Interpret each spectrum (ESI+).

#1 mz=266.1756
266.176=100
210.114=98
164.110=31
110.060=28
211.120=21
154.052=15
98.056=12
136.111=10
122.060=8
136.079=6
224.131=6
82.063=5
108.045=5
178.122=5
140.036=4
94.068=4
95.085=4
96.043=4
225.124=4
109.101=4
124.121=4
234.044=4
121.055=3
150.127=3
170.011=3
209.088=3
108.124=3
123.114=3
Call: C15H24NO3+; most likely C15H23NO3 as [M+H]+. No structure assigned. It comes off at 204 s.
Peak formulas, by exact mass: m/z 266.176 C15H24NO3+ (precursor); m/z 210.114 C11H16NO3+ (C4H8 lost); m/z 178.122 C11H16NO+ (C4H8O2 lost); m/z 136.111 C9H14N+; m/z 122.060 C7H8NO+; m/z 110.060 C6H8NO+; m/z 108.045 C6H6NO+; m/z 95.085 C7H11+

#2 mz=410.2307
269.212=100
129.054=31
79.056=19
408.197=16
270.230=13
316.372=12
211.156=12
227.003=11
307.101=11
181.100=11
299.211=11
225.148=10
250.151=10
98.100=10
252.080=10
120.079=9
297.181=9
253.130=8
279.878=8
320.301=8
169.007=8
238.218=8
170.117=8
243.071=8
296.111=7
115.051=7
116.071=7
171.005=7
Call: Level 3: LPE 13:1 | C18H36NO7P | [M+H]+. It comes off at 204 s.
Peak formulas, by exact mass: m/z 297.181 C13H30O5P+; m/z 269.212 C16H29O3+; m/z 238.218 C15H28NO+; m/z 225.148 C13H21O3+; m/z 171.005 C3H8O6P+; m/z 170.117 C9H16NO2+; m/z 129.054 C6H9O3+; m/z 116.071 C5H10NO2+

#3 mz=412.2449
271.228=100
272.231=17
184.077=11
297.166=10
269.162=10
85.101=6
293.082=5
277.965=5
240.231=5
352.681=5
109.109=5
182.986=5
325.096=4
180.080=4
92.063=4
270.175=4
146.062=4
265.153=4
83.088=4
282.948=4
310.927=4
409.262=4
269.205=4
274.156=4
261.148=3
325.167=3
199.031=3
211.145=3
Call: Composition C18H39NO7P+; not identified further. It comes off at 217 s.
Peak formulas, by exact mass: m/z 271.228 C16H31O3+; m/z 240.231 C15H30NO+; m/z 184.077 C12H10NO+; m/z 85.101 C6H13+

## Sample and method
Species named by the depositors: Homo sapiens
MS platform: maXis
Method: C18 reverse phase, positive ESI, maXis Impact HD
Extract: SPE, 100% methanol elution
Strain: Parabacteroides merdae CL09T00C40
Material: culture supernatant
Setting: anaerobic
Medium: tryptic soy broth
Data set: HMP cultures full set
Repository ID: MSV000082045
